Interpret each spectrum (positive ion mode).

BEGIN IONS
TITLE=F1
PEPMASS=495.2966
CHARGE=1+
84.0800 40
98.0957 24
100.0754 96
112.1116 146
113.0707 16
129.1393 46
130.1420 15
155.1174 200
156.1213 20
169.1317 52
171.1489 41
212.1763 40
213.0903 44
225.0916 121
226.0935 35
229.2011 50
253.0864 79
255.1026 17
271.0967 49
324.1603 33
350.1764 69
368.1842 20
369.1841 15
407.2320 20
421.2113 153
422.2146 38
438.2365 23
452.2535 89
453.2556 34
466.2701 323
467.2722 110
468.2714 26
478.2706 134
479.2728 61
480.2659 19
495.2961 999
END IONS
Ion C28H39N4O4+, likely [M+H]+ of C28H38N4O4; structure open. RT = 169 s.
Assigned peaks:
  m/z 84.0800 C5H10N+
  m/z 98.0957 C6H12N+
  m/z 100.0754 C5H10NO+
  m/z 112.1116 C7H14N+
  m/z 113.0707 C5H9N2O+
  m/z 129.1393 C7H17N2+
  m/z 155.1174 C8H15N2O+
  m/z 171.1489 C9H19N2O+
  m/z 212.1763 C11H22N3O+
  m/z 213.0903 C14H13O2+
  m/z 225.0916 C15H13O2+
  m/z 229.2011 C11H25N4O+
  m/z 253.0864 C16H13O3+
  m/z 255.1026 C16H15O3+
  m/z 324.1603 C20H22NO3+ (loss of C8H17N3O)
  m/z 350.1764 C22H24NO3+ (loss of C6H15N3O)
  m/z 368.1842 C22H26NO4+ (loss of C6H13N3)
  m/z 369.1841 C26H25O2+ (loss of C2H14N4O2)
  m/z 407.2320 C25H31N2O3+ (loss of C3H8N2O)
  m/z 421.2113 C25H29N2O4+ (loss of C3H10N2)
  m/z 438.2365 C25H32N3O4+ (loss of C3H7N)
  m/z 452.2535 C26H34N3O4+ (loss of C2H5N)
  m/z 466.2701 C27H36N3O4+ (loss of CH3N)
  m/z 478.2706 C28H36N3O4+ (loss of NH3)
  m/z 495.2961 C28H39N4O4+ (precursor)
Chance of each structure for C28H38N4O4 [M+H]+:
  14% O=C1CC2NCCCNCCCCN(CCCN1)C(=O)CCc1ccc(O)c(c1)Oc1ccc2cc1 (in silico)
  3% O=C1CC2NCCCNCCCCN(CCCN1)C(=O)C(Cc1ccc(O)cc1)c1cc2ccc1O (in silico)
  83% other

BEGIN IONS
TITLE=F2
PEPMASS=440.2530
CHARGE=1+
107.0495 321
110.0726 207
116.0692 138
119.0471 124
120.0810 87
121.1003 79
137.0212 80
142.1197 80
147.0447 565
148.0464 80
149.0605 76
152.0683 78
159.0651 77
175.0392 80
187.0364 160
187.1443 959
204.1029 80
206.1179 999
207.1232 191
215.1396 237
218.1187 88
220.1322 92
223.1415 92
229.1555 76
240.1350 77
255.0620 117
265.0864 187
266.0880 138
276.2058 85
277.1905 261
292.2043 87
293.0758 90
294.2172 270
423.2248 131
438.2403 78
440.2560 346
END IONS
Ion C25H34N3O4+, likely [M+H]+ of C25H33N3O4; structure open. RT = 194 s.
Assigned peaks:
  m/z 107.0495 C7H7O+
  m/z 116.0692 C5H10NO2+
  m/z 120.0810 C8H10N+
  m/z 121.1003 C9H13+
  m/z 147.0447 C9H7O2+
  m/z 149.0605 C9H9O2+
  m/z 159.0651 C7H11O4+
  m/z 175.0392 C10H7O3+
  m/z 187.1443 C9H19N2O2+
  m/z 204.1029 C12H14NO2+
  m/z 206.1179 C12H16NO2+
  m/z 215.1396 C10H19N2O3+
  m/z 218.1187 C13H16NO2+
  m/z 220.1322 C13H18NO2+
  m/z 229.1555 C11H21N2O3+
  m/z 240.1350 C11H18N3O3+
  m/z 265.0864 C17H13O3+ (loss of C8H21N3O)
  m/z 276.2058 C16H26N3O+ (loss of C9H8O3)
  m/z 277.1905 C16H25N2O2+ (loss of C9H9NO2)
  m/z 292.2043 C21H26N+ (loss of C4H8N2O4)
  m/z 294.2172 C16H28N3O2+ (loss of C9H6O2)
  m/z 423.2248 C25H31N2O4+ (loss of NH3)
  m/z 440.2560 C25H34N3O4+ (precursor)
Chance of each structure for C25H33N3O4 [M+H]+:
  13% O=C(C=Cc1ccc(O)cc1)NCCCCNCCCNC(=O)CCc1ccc(O)cc1 (in silico)
  4% O=C1CC(c2ccc(O)cc2)NCCCN(C(=O)CCc2ccc(O)cc2)CCCCN1 (in silico)
  83% other

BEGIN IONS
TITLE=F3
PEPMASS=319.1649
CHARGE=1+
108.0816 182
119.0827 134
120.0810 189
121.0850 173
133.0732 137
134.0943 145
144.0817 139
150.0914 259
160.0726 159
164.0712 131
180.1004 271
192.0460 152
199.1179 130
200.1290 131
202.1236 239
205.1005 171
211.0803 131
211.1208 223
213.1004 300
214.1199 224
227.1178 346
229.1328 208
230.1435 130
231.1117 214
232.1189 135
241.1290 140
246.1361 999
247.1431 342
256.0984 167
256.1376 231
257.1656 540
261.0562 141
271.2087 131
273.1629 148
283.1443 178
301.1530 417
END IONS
Ion C17H23N2O4+, likely [M+H]+ of C17H22N2O4; structure open. RT = 209 s.
Assigned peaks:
  m/z 108.0816 C7H10N+
  m/z 119.0827 C4H11N2O2+
  m/z 120.0810 C8H10N+ (loss of C9H13NO4)
  m/z 121.0850 C5H13O3+ (loss of C12H10N2O)
  m/z 144.0817 C10H10N+ (loss of C7H13NO4)
  m/z 150.0914 C9H12NO+ (loss of C8H11NO3)
  m/z 164.0712 C9H10NO2+ (loss of C8H13NO2)
  m/z 180.1004 C10H14NO2+ (loss of C7H9NO2)
  m/z 200.1290 C10H18NO3+ (loss of C7H5NO)
  m/z 202.1236 C13H16NO+ (loss of C4H7NO3)
  m/z 205.1005 C16H13+ (loss of CH10N2O4)
  m/z 213.1004 C13H13N2O+ (loss of C4H10O3)
  m/z 227.1178 C14H15N2O+ (loss of C3H8O3)
  m/z 229.1328 C14H17N2O+ (loss of C3H6O3)
  m/z 231.1117 C13H15N2O2+ (loss of C4H8O2)
  m/z 247.1431 C14H19N2O2+ (loss of C3H4O2)
  m/z 256.0984 C15H14NO3+ (loss of C2H9NO)
  m/z 257.1656 C16H21N2O+ (loss of CH2O3)
  m/z 283.1443 C17H19N2O2+ (loss of 2 H2O)
  m/z 301.1530 C17H21N2O3+ (loss of H2O)

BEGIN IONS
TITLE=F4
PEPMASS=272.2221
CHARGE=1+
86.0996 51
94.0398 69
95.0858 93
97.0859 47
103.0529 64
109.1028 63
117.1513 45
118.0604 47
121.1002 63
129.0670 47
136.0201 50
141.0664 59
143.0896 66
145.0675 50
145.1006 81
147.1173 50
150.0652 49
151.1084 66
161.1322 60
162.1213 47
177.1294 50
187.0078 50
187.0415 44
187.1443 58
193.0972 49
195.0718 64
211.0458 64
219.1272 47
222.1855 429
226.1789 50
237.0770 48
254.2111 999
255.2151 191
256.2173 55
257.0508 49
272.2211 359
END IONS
The ion is C15H30NO3+. RT = 218 s.
Assigned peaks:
  m/z 95.0858 C7H11+ (loss of C8H19NO3)
  m/z 103.0529 C8H7+ (loss of C7H23NO3)
  m/z 121.1002 C9H13+ (loss of C6H17NO3)
  m/z 145.1006 C11H13+ (loss of C4H17NO3)
  m/z 147.1173 C11H15+ (loss of C4H15NO3)
  m/z 161.1322 C12H17+ (loss of C3H13NO3)
  m/z 222.1855 C14H24NO+ (loss of CH6O2)
  m/z 226.1789 C13H24NO2+ (loss of C2H6O)
  m/z 254.2111 C15H28NO2+ (loss of H2O)
  m/z 272.2211 C15H30NO3+ (precursor)

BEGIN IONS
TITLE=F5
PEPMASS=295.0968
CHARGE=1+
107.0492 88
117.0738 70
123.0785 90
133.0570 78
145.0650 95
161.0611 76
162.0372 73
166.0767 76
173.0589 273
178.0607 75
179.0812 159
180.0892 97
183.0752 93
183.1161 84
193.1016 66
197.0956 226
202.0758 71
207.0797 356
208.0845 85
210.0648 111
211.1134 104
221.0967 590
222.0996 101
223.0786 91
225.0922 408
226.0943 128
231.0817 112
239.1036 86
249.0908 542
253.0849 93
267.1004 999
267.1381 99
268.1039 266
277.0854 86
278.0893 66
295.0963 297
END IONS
The ion is C18H15O4+. RT = 223 s.
Assigned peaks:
  m/z 107.0492 C7H7O+ (loss of C11H8O3)
  m/z 145.0650 C10H9O+ (loss of C8H6O3)
  m/z 173.0589 C11H9O2+ (loss of C7H6O2)
  m/z 193.1016 C15H13+ (loss of C3H2O4)
  m/z 197.0956 C14H13O+ (loss of C4H2O3)
  m/z 207.0797 C15H11O+ (loss of C3H4O3)
  m/z 221.0967 C16H13O+ (loss of C2H2O3)
  m/z 225.0922 C15H13O2+ (loss of C3H2O2)
  m/z 231.0817 C17H11O+ (loss of CH2O2 + H2O)
  m/z 249.0908 C17H13O2+ (loss of CH2O2)
  m/z 253.0849 C16H13O3+ (loss of C2H2O)
  m/z 267.1004 C17H15O3+ (loss of CO)
  m/z 277.0854 C18H13O3+ (loss of H2O)
  m/z 295.0963 C18H15O4+ (precursor)

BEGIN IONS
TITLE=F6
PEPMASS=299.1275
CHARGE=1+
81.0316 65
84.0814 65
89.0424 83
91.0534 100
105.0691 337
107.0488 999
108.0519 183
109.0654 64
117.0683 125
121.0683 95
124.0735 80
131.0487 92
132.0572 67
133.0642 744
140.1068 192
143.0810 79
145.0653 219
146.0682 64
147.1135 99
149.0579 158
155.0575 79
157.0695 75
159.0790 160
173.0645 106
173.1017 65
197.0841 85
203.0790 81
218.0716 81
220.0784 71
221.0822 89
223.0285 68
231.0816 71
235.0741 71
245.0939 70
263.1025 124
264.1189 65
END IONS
The ion is C18H19O4+. RT = 234 s.
Assigned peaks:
  m/z 91.0534 C7H7+
  m/z 105.0691 C8H9+ (loss of C10H10O4)
  m/z 107.0488 C7H7O+ (loss of C11H12O3)
  m/z 109.0654 C7H9O+ (loss of C11H10O3)
  m/z 117.0683 C9H9+ (loss of C9H10O4)
  m/z 131.0487 C9H7O+ (loss of C9H12O3)
  m/z 133.0642 C9H9O+ (loss of C9H10O3)
  m/z 145.0653 C10H9O+ (loss of C8H10O3)
  m/z 159.0790 C11H11O+ (loss of C7H8O3)
  m/z 221.0822 C12H13O4+ (loss of C6H6)
  m/z 231.0816 C17H11O+ (loss of CH8O3)
  m/z 235.0741 C16H11O2+ (loss of C2H8O2)
  m/z 245.0939 C18H13O+ (loss of 3 H2O)
Chance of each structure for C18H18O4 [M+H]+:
  28% Enterolactone, O=C1OCC(Cc2cccc(O)c2)C1Cc1cccc(O)c1
  5% 3,4-bis[(4-hydroxyphenyl)methyl]oxolan-2-one, O=C1OCC(Cc2ccc(O)cc2)C1Cc1ccc(O)cc1
  67% other

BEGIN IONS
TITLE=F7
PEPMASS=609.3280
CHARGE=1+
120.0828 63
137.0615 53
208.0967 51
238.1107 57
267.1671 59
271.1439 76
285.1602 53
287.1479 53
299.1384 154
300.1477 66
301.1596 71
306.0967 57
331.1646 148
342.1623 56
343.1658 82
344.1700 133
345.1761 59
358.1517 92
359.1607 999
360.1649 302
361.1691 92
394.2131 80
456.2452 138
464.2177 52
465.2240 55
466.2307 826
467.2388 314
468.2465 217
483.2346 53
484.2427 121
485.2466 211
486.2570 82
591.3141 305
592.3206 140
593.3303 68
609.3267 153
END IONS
Ion C33H45N4O7+, likely [M+H]+ of C33H44N4O7; structure open. Class: Tetrapyrroles and derivatives. RT = 239 s.
Assigned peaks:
  m/z 208.0967 C11H14NO3+
  m/z 267.1671 C9H23N4O5+
  m/z 271.1439 C16H19N2O2+
  m/z 285.1602 C17H21N2O2+
  m/z 299.1384 C17H19N2O3+
  m/z 300.1477 C20H18N3+
  m/z 301.1596 C22H21O+
  m/z 306.0967 C15H16NO6+
  m/z 331.1646 C18H23N2O4+
  m/z 342.1623 C22H20N3O+
  m/z 344.1700 C16H26NO7+
  m/z 394.2131 C23H28N3O3+
  m/z 456.2452 C25H34N3O5+ (loss of C8H11NO2)
  m/z 465.2240 C28H33O6+ (loss of C5H12N4O)
  m/z 466.2307 C26H32N3O5+ (loss of C7H13NO2)
  m/z 467.2388 C28H35O6+ (loss of C5H10N4O)
  m/z 468.2465 C26H34N3O5+ (loss of C7H11NO2)
  m/z 483.2346 C28H35O7+ (loss of C5H10N4)
  m/z 484.2427 C26H34N3O6+ (loss of C7H11NO)
  m/z 485.2466 C30H33N2O4+ (loss of C3H12N2O3)
  m/z 486.2570 C26H36N3O6+ (loss of C7H9NO)
  m/z 591.3141 C33H43N4O6+ (loss of H2O)
  m/z 609.3267 C33H45N4O7+ (precursor)

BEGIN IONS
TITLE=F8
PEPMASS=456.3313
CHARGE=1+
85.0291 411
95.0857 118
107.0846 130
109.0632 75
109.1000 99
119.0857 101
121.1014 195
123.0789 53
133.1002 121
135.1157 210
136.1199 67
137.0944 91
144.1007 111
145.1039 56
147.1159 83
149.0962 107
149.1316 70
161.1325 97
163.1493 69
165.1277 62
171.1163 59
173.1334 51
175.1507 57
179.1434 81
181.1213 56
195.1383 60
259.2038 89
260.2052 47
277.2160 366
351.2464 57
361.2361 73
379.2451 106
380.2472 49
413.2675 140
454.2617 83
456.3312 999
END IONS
Fragments are those of a acylcarnitine. Mass fits CAR 18:2;O2, C25H45NO6, as [M+H]+. RT = 330 s.
Assigned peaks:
  m/z 85.0291 C4H5O2+
  m/z 95.0857 C7H11+
  m/z 107.0846 C8H11+
  m/z 109.1000 C8H13+
  m/z 119.0857 C9H11+
  m/z 121.1014 C9H13+
  m/z 123.0789 C8H11O+
  m/z 133.1002 C10H13+
  m/z 135.1157 C10H15+
  m/z 144.1007 C7H14NO2+
  m/z 147.1159 C11H15+
  m/z 149.0962 C10H13O+
  m/z 149.1316 C11H17+
  m/z 161.1325 C12H17+
  m/z 163.1493 C12H19+
  m/z 165.1277 C11H17O+
  m/z 171.1163 C13H15+
  m/z 173.1334 C13H17+
  m/z 179.1434 C12H19O+
  m/z 181.1213 C11H17O2+
  m/z 195.1383 C12H19O2+
  m/z 277.2160 C18H29O2+ (loss of C7H17NO4)
  m/z 361.2361 C22H33O4+ (loss of C3H13NO2)
  m/z 379.2451 C22H35O5+ (loss of C3H11NO)
  m/z 456.3312 C25H46NO6+ (precursor)

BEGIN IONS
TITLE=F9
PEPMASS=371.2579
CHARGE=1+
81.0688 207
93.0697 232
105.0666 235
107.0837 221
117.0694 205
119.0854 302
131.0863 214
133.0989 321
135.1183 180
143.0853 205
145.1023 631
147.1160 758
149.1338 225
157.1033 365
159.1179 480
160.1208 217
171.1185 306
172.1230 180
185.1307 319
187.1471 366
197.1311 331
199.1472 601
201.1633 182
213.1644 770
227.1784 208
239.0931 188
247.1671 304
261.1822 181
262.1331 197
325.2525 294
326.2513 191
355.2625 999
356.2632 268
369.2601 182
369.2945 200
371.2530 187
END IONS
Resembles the [M+H-2H2O]+ spectrum of 6a,12a-Dihydroxylithocholic acid (CC(CCC(=O)O)C1CCC2C3CC(O)C4CC(O)CCC4(C)C3CC(O)C12C, m/z 373.2737); the precursor differs by -H2. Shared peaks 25, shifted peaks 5. Ion formula C24H35O3+. The formula is firmer than the structure. RT = 348 s.
Assigned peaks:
  m/z 93.0697 C7H9+
  m/z 117.0694 C9H9+
  m/z 119.0854 C9H11+
  m/z 131.0863 C10H11+
  m/z 143.0853 C11H11+
  m/z 145.1023 C11H13+
  m/z 147.1160 C11H15+
  m/z 159.1179 C12H15+
  m/z 185.1307 C14H17+ (loss of C10H18O3)
  m/z 187.1471 C14H19+ (loss of C10H16O3)
  m/z 197.1311 C15H17+ (loss of C9H18O3)
  m/z 199.1472 C15H19+ (loss of C9H16O3)
  m/z 201.1633 C15H21+ (loss of C9H14O3)
  m/z 213.1644 C16H21+ (loss of C8H14O3)
  m/z 227.1784 C17H23+ (loss of C7H12O3)
  m/z 247.1671 C16H23O2+ (loss of C8H12O)

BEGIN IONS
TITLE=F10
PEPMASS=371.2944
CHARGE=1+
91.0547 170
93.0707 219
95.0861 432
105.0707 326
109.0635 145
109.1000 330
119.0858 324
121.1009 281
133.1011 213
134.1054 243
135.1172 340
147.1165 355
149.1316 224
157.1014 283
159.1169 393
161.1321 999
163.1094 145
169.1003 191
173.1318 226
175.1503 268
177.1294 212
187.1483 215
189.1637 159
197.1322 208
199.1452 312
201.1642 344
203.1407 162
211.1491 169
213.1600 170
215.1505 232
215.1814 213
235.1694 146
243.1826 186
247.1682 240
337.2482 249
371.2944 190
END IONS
The ion is C25H39O2+. Class: Steroids and steroid derivatives. RT = 381 s.
Assigned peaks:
  m/z 91.0547 C7H7+
  m/z 93.0707 C7H9+
  m/z 95.0861 C7H11+
  m/z 105.0707 C8H9+
  m/z 109.0635 C7H9O+
  m/z 109.1000 C8H13+
  m/z 119.0858 C9H11+
  m/z 121.1009 C9H13+
  m/z 133.1011 C10H13+
  m/z 135.1172 C10H15+
  m/z 147.1165 C11H15+
  m/z 149.1316 C11H17+
  m/z 157.1014 C12H13+
  m/z 159.1169 C12H15+
  m/z 161.1321 C12H17+
  m/z 169.1003 C13H13+
  m/z 173.1318 C13H17+ (loss of C12H22O2)
  m/z 187.1483 C14H19+ (loss of C11H20O2)
  m/z 189.1637 C14H21+ (loss of C11H18O2)
  m/z 197.1322 C15H17+ (loss of C10H22O2)
  m/z 201.1642 C15H21+ (loss of C10H18O2)
  m/z 211.1491 C16H19+ (loss of C9H20O2)
  m/z 235.1694 C15H23O2+ (loss of C10H16)
  m/z 247.1682 C16H23O2+ (loss of C9H16)
  m/z 371.2944 C25H39O2+ (precursor)
Chance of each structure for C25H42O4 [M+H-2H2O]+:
  6% COC(=O)CCC(C)C1CCC2C3CCC4CC(O)CCC4(C)C3C(O)CC12C
  4% COC(=O)CCC(C)C1CCC2C3CC(O)C4CC(O)CCC4(C)C3CCC12C
  4% COC(=O)CCC(C)C1CCC2C3C(O)C(O)C4CCCCC4(C)C3CCC12C
  86% other

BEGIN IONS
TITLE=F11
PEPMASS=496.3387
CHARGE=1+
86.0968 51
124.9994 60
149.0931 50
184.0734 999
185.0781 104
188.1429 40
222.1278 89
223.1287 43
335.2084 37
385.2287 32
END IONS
The ion is C24H51NO7P+. Class: Glycerophospholipids. RT = 386 s.
Assigned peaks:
  m/z 86.0968 C5H12N+
  m/z 124.9994 C2H6O4P+
  m/z 184.0734 C5H15NO4P+
  m/z 188.1429 C13H18N+
  m/z 222.1278 C16H16N+

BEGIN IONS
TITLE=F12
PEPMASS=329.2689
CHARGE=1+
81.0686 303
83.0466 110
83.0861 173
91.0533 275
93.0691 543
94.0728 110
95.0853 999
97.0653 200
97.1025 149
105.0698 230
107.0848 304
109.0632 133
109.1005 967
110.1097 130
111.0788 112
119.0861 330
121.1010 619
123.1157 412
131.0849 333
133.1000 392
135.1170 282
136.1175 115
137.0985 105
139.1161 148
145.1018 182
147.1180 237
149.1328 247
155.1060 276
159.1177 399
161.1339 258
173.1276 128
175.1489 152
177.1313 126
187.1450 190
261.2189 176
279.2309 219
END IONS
Ion C19H37O4+, likely [M+H]+ of C19H36O4; structure open. RT = 391 s.
Assigned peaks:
  m/z 81.0686 C6H9+
  m/z 83.0861 C6H11+
  m/z 91.0533 C7H7+
  m/z 93.0691 C7H9+
  m/z 95.0853 C7H11+
  m/z 97.0653 C6H9O+
  m/z 105.0698 C8H9+
  m/z 107.0848 C8H11+
  m/z 109.0632 C7H9O+
  m/z 109.1005 C8H13+
  m/z 119.0861 C9H11+
  m/z 121.1010 C9H13+
  m/z 123.1157 C9H15+
  m/z 131.0849 C10H11+ (loss of C9H26O4)
  m/z 133.1000 C10H13+ (loss of C9H24O4)
  m/z 135.1170 C10H15+ (loss of C9H22O4)
  m/z 145.1018 C11H13+ (loss of C8H24O4)
  m/z 147.1180 C11H15+ (loss of C8H22O4)
  m/z 149.1328 C11H17+ (loss of C8H20O4)
  m/z 155.1060 C9H15O2+ (loss of C10H22O2)
  m/z 159.1177 C12H15+ (loss of C7H22O4)
  m/z 175.1489 C13H19+ (loss of C6H18O4)
  m/z 261.2189 C18H29O+ (loss of CH8O3)
  m/z 279.2309 C18H31O2+ (loss of CH6O2)

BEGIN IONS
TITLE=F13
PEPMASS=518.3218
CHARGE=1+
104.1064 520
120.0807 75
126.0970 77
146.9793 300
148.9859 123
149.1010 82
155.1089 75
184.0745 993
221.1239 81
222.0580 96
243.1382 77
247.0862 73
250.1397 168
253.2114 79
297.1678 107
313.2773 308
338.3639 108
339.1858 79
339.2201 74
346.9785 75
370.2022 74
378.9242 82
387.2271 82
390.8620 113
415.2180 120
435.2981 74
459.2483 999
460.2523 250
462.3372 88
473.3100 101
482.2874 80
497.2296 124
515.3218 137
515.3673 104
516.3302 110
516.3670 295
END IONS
The ion is C24H50NNaO7P+. Class: Glycerophospholipids. RT = 393 s.
Assigned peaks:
  m/z 104.1064 C5H14NO+
  m/z 120.0807 C8H10N+
  m/z 243.1382 C16H19O2+
  m/z 253.2114 C14H30NaO2+
  m/z 387.2271 C18H37NaO5P+ (loss of C6H13NO2)
  m/z 415.2180 C19H37NaO6P+ (loss of C5H13NO)
  m/z 459.2483 C21H41NaO7P+ (loss of C3H9N)

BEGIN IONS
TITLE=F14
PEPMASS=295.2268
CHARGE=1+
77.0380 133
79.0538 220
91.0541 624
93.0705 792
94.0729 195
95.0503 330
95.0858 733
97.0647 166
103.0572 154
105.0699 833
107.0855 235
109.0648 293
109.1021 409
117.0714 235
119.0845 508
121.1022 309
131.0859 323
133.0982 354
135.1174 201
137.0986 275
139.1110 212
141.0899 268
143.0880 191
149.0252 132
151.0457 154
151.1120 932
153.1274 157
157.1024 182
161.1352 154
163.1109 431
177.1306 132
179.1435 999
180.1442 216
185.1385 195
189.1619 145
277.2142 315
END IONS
The ion is C18H31O3+. RT = 405 s.
Assigned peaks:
  m/z 77.0380 C6H5+
  m/z 79.0538 C6H7+
  m/z 91.0541 C7H7+
  m/z 93.0705 C7H9+
  m/z 95.0503 C6H7O+
  m/z 95.0858 C7H11+
  m/z 97.0647 C6H9O+ (loss of C12H22O2)
  m/z 105.0699 C8H9+ (loss of C10H22O3)
  m/z 107.0855 C8H11+ (loss of C10H20O3)
  m/z 109.0648 C7H9O+ (loss of C11H22O2)
  m/z 109.1021 C8H13+ (loss of C10H18O3)
  m/z 119.0845 C9H11+ (loss of C9H20O3)
  m/z 121.1022 C9H13+ (loss of C9H18O3)
  m/z 131.0859 C10H11+ (loss of C8H20O3)
  m/z 135.1174 C10H15+ (loss of C8H16O3)
  m/z 139.1110 C9H15O+ (loss of C9H16O2)
  m/z 141.0899 C8H13O2+ (loss of C10H18O)
  m/z 151.1120 C10H15O+ (loss of C8H16O2)
  m/z 153.1274 C10H17O+ (loss of C8H14O2)
  m/z 157.1024 C12H13+ (loss of C6H18O3)
  m/z 163.1109 C11H15O+ (loss of C7H16O2)
  m/z 179.1435 C12H19O+ (loss of C6H12O2)
  m/z 189.1619 C14H21+ (loss of C4H10O3)
  m/z 277.2142 C18H29O2+ (loss of H2O)

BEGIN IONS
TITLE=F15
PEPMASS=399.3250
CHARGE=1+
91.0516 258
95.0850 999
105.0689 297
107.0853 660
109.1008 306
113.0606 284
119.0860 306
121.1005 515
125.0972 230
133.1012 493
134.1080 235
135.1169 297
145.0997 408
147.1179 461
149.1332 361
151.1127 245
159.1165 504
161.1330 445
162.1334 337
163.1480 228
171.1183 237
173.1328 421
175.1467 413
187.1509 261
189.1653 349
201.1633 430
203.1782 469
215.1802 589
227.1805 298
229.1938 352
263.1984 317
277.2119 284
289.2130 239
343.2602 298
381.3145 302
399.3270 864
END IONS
The ion is C27H43O2+. RT = 416 s.
Assigned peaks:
  m/z 95.0850 C7H11+
  m/z 105.0689 C8H9+
  m/z 107.0853 C8H11+
  m/z 109.1008 C8H13+
  m/z 113.0606 C6H9O2+
  m/z 119.0860 C9H11+
  m/z 121.1005 C9H13+
  m/z 125.0972 C8H13O+
  m/z 133.1012 C10H13+
  m/z 135.1169 C10H15+
  m/z 145.0997 C11H13+
  m/z 147.1179 C11H15+
  m/z 149.1332 C11H17+
  m/z 151.1127 C10H15O+
  m/z 159.1165 C12H15+
  m/z 161.1330 C12H17+
  m/z 163.1480 C12H19+
  m/z 173.1328 C13H17+
  m/z 175.1467 C13H19+
  m/z 201.1633 C15H21+ (loss of C12H22O2)
  m/z 203.1782 C15H23+ (loss of C12H20O2)
  m/z 215.1802 C16H23+ (loss of C11H20O2)
  m/z 227.1805 C17H23+ (loss of C10H20O2)
  m/z 229.1938 C17H25+ (loss of C10H18O2)
  m/z 263.1984 C17H27O2+ (loss of C10H16)
  m/z 343.2602 C23H35O2+ (loss of C4H8)
  m/z 381.3145 C27H41O+ (loss of H2O)
  m/z 399.3270 C27H43O2+ (precursor)
Chance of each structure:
  9% 3beta,7beta-Dihydroxy-5beta-cholestan-26-oic acid, CC(CCCC(C)C1CCC2C3C(O)CC4CC(O)CCC4(C)C3CCC12C)C(=O)O as [M+H-2H2O]+
  3% 3-hydroxy-5-cholestenoic acid, CC(CCCC(C)C1CCC2C3CC=C4CC(O)CCC4(C)C3CCC12C)C(=O)O as [M+H-H2O]+
  88% other

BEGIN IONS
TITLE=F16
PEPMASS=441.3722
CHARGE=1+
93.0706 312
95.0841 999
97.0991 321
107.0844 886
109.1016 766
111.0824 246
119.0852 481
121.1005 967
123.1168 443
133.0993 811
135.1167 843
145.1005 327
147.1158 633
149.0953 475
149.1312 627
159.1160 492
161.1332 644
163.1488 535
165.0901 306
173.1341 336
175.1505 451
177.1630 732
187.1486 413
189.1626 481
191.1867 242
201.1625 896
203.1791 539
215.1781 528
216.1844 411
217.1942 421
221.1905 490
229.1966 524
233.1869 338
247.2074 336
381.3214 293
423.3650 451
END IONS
The ion is C30H49O2+. Class: Prenol lipids. RT = 440 s.
Assigned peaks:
  m/z 93.0706 C7H9+
  m/z 95.0841 C7H11+
  m/z 107.0844 C8H11+
  m/z 109.1016 C8H13+
  m/z 119.0852 C9H11+
  m/z 121.1005 C9H13+
  m/z 123.1168 C9H15+
  m/z 135.1167 C10H15+
  m/z 145.1005 C11H13+
  m/z 147.1158 C11H15+
  m/z 149.0953 C10H13O+
  m/z 149.1312 C11H17+
  m/z 159.1160 C12H15+
  m/z 161.1332 C12H17+
  m/z 163.1488 C12H19+
  m/z 165.0901 C10H13O2+
  m/z 177.1630 C13H21+
  m/z 187.1486 C14H19+
  m/z 189.1626 C14H21+
  m/z 201.1625 C15H21+
  m/z 203.1791 C15H23+
  m/z 215.1781 C16H23+
  m/z 217.1942 C16H25+
  m/z 221.1905 C15H25O+
  m/z 229.1966 C17H25+
  m/z 247.2074 C17H27O+ (loss of C13H22O)
  m/z 423.3650 C30H47O+ (loss of H2O)

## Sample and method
Organism or sample type: Mus musculus
Mass spectrometer: maXis
Study design: Fecal metabolomics of young male mice given human milk oligosaccharides or related oligosaccharides (2FL, 3SL, 6SL, GOS, pooled HMO) in drinking water. Feces were sampled before, during and after treatment to follow the metabolic effect over time.
This injection: treatment: 6SL in drinking water; time: day after treatment: d18; material: feces; treatment stage: Post-treatment; method: C18 reverse phase, positive ESI LC-MS/MS
